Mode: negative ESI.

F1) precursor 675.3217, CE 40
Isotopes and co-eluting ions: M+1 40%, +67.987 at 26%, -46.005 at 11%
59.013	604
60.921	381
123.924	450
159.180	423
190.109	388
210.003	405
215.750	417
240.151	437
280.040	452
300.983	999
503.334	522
Ion formula C30H50F3O13-; adduct and structure open. Another ion of the same compound would help confirm this. Confidence 0.94. Retention 5.9 min.
Peaks:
- 59.013 C2H3O2-
- 240.151 C14H21FO2-•

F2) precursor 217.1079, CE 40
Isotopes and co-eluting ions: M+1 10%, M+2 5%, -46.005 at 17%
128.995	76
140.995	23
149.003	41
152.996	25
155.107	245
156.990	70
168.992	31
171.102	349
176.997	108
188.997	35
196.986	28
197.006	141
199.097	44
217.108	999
Ion formula C10H17O5-; adduct and structure open. Confidence 0.93. Retention 5.7 min.
Peaks:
- 155.107 C9H15O2- (loss of CH2O3)
- 171.102 C9H15O3- (loss of CH2O2)
- 199.097 C10H15O4- (loss of H2O)
- 217.108 precursor

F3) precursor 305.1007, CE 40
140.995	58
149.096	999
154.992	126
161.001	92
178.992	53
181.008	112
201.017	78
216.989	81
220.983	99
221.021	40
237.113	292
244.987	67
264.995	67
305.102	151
C14H18NaO6-; most likely C13H18O4 as [M-H+HCOONa]-. No structure assigned. Another ion of the same compound would help confirm this. Confidence 0.92. Retention 5.8 min.
Peaks:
- 149.096 C10H13O- (loss of C4H5NaO5)
- 305.102 precursor

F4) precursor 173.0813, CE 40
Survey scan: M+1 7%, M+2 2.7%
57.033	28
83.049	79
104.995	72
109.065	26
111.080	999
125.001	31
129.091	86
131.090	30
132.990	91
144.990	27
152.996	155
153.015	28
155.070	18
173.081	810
C8H13O4-; most likely C8H14O4 as [M-H]-. No structure assigned. Class: Fatty Acyls. Confidence 0.98. Retention 5.6 min.
Peaks:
- 83.049 C5H7O- (loss of C3H6O3)
- 111.080 C7H11O- (loss of CH2O3)
- 129.091 C7H13O2- (loss of CO2)
- 173.081 precursor
Ranked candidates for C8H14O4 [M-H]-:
- Suberic acid, O=C(O)CCCCCCC(=O)O 0.43
- something else 0.57

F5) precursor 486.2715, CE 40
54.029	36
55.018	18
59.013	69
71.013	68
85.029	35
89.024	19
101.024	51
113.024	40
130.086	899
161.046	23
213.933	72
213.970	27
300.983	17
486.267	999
C24H40NO9-; most likely C24H41NO9 as [M-H]-. No structure assigned. Class: Carboxylic acids and derivatives. Confidence 0.98. Retention 6.1 min.
Peaks:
- 59.013 C2H3O2-
- 71.013 C3H3O2-
- 101.024 C4H5O3-
- 113.024 C5H5O3-
- 130.086 C6H12NO2-
- 486.267 precursor

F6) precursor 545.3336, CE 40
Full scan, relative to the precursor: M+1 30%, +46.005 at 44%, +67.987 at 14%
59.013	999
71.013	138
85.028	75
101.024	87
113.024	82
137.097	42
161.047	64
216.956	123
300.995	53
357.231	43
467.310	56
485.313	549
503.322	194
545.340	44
Ion formula C28H49O10-; adduct and structure open. Confidence 0.95. Retention 6.0 min.
Peaks:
- 59.013 C2H3O2-
- 71.013 C3H3O2-
- 85.028 C4H5O2-
- 101.024 C4H5O3-
- 113.024 C5H5O3-
- 137.097 C9H13O-

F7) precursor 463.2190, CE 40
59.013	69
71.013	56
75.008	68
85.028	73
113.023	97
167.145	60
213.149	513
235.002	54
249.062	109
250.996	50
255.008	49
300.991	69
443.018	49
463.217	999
Ion formula C21H35O11-; adduct and structure open. Confidence 0.97. Retention 6.0 min.
Peaks:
- 59.013 C2H3O2-
- 71.013 C3H3O2-
- 75.008 C2H3O3-
- 85.028 C4H5O2-
- 113.023 C5H5O3-
- 213.149 C12H21O3-
- 463.217 precursor

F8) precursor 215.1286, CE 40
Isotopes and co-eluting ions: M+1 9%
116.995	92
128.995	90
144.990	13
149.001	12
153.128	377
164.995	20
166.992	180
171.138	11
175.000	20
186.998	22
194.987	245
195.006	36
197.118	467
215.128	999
C11H19O4-; most likely C11H20O4 as [M-H]-. No structure assigned. Class: Fatty Acyls. Confidence 1.00. Retention 6.2 min.
Peaks:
- 153.128 C10H17O- (loss of CH2O3)
- 197.118 C11H17O3- (loss of H2O)
- 215.128 precursor
Ranked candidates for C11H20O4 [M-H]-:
- Undecanedioic acid, O=C(O)CCCCCCCCCC(=O)O 0.29
- something else 0.71

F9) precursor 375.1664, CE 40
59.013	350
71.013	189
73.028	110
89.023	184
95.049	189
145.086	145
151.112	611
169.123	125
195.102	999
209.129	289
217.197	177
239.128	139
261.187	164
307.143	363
Ion formula C17H27O9-; adduct and structure open. Possibly formed in the source. Confidence 0.96. Retention 5.8 min.
Peaks:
- 59.013 C2H3O2-
- 71.013 C3H3O2-
- 73.028 C3H5O2-
- 89.023 C3H5O3-
- 95.049 C6H7O-
- 145.086 C7H13O3-
- 151.112 C10H15O-
- 169.123 C10H17O2-
- 195.102 C11H15O3- (loss of C6H12O6)

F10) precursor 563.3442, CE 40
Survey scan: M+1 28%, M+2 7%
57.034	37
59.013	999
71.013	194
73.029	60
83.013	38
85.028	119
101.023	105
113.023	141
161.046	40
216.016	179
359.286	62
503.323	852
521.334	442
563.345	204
Ion formula C28H51O11-; adduct and structure open. Confidence 0.98. Retention 5.9 min.
Peaks:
- 59.013 C2H3O2-
- 71.013 C3H3O2-
- 73.029 C3H5O2-
- 85.028 C4H5O2-
- 101.023 C4H5O3-
- 113.023 C5H5O3-
- 563.345 precursor

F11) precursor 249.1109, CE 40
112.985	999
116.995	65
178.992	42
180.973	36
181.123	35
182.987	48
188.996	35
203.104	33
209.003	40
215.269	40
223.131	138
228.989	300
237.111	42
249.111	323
C12H18NaO4-; most likely C12H20O4 as [M+Na-2H]-. No structure assigned. Another ion of the same compound would help confirm this. Confidence 0.92. Retention 6.3 min.
Peaks:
- 112.985 C2H2NaO4- (loss of C10H16)
- 249.111 precursor

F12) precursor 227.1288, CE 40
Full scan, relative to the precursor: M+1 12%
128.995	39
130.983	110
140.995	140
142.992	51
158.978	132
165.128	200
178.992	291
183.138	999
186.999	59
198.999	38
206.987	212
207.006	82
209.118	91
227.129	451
C12H19O4-; most likely C12H20O4 as [M-H]-. No structure assigned. Confidence 0.98. Retention 6.3 min.
Peaks:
- 165.128 C11H17O- (loss of CH2O3)
- 183.138 C11H19O2- (loss of CO2)
- 227.129 precursor

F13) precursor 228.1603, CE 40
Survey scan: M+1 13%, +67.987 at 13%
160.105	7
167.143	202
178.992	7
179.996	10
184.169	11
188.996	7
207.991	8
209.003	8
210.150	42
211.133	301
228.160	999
C12H22NO3-; most likely C12H23NO3 as [M-H]-. No structure assigned. Class: Fatty Acyls. Confidence 1.00. Retention 6.1 min.
Peaks:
- 167.143 C11H19O- (loss of CH3NO2)
- 211.133 C12H19O3- (loss of NH3)
- 228.160 precursor
Ranked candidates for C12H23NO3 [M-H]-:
- 12-amino-12-oxododecanoic acid, NC(=O)CCCCCCCCCCC(=O)O (in silico) 0.12
- something else 0.88

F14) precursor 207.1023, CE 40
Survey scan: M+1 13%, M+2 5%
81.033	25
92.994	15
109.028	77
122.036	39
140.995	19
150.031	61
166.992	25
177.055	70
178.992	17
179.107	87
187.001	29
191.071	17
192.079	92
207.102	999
Ion formula probably C12H15O3-. Confidence 0.79. Retention 6.4 min.
Peaks:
- 81.033 C5H5O- (loss of C7H10O2)
- 109.028 C6H5O2- (loss of C6H10O)
- 122.036 C7H6O2-•
- 150.031 C8H6O3-•
- 177.055 C10H9O3- (loss of C2H6)
- 179.107 C11H15O2- (loss of CO)
- 191.071 C11H11O3- (loss of CH4)
- 192.079 C11H12O3-•
- 207.102 precursor

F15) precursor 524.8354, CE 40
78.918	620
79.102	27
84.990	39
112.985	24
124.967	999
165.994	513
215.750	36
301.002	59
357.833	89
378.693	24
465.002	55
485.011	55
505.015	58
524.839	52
C13H6Br2F6N2O2S, seen as [M-H]-. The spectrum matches Thifluzamide, Cc1nc(C(F)(F)F)c(C(=O)Nc2c(Br)cc(OC(F)(F)F)cc2Br)s1 (MSI level 2). (Organoheterocyclic compounds > Azoles). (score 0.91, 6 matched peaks). Retention 6.7 min.
Peaks:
- 78.918 Br- bromide
- 84.990 CF3O-
- 124.967 C3F3S-
- 165.994 C5H3F3NS-

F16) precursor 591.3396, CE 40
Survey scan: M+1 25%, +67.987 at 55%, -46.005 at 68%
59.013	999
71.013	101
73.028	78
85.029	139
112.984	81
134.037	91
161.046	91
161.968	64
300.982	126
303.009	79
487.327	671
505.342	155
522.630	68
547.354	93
Ion formula C29H51O12-; adduct and structure open. Another ion of the same compound would help confirm this. Confidence 0.93. Retention 6.0 min.
Peaks:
- 59.013 C2H3O2-
- 71.013 C3H3O2-
- 73.028 C3H5O2-
- 85.029 C4H5O2-

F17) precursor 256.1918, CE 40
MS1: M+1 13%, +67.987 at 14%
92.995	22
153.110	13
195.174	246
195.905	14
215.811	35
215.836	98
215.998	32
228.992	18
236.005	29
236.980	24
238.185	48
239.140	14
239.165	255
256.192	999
C14H26NO3-; most likely C14H27NO3 as [M-H]-. No structure assigned. Class: Fatty Acyls. Confidence 0.94. Retention 6.6 min.
Peaks:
- 195.174 C13H23O- (loss of CH3NO2)
- 239.165 C14H23O3- (loss of NH3)
- 256.192 precursor
Ranked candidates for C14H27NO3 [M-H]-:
- 14-amino-14-oxotetradecanoic acid, NC(=O)CCCCCCCCCCCCC(=O)O (in silico) 0.20
- something else 0.80

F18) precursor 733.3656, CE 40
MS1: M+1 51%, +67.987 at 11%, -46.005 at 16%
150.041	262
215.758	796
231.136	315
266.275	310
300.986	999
Not annotated. Retention 6.1 min.

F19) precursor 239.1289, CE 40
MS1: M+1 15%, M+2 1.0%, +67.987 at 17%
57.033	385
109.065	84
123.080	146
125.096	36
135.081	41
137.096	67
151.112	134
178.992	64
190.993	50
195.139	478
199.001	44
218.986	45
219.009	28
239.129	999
C13H19O4-; most likely C13H20O4 as [M-H]-. No structure assigned. Confidence 0.96. Retention 5.8 min.
Peaks:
- 57.033 C3H5O- (loss of C10H14O3)
- 109.065 C7H9O- (loss of C6H10O3)
- 123.080 C8H11O- (loss of C5H8O3)
- 125.096 C8H13O- (loss of C5H6O3)
- 135.081 C9H11O- (loss of C4H8O3)
- 137.096 C9H13O- (loss of C4H6O3)
- 151.112 C10H15O- (loss of C3H4O3)
- 195.139 C12H19O2- (loss of CO2)
- 239.129 precursor

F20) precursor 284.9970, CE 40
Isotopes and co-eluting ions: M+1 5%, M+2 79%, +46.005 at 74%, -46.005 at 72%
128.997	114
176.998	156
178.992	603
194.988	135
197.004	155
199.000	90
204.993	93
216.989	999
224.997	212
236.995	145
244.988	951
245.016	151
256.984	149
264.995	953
Not annotated. Retention 6.0 min.

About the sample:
Source: Triticum aestivum
MS platform: Thermo Q Exactive HF-X Orbitrap
Preparation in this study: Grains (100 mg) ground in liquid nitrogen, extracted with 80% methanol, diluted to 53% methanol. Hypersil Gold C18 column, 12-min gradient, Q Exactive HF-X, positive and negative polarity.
Material: grain
Strain: Zhoumai 22
Method: negative polarity, C18
Extract: 80% methanol
This injection: cultivar: ZM22
Study: Comparative untargeted metabolomics analysis the wheat grains in cultivars zhengmai 7698 and zhoumai 22
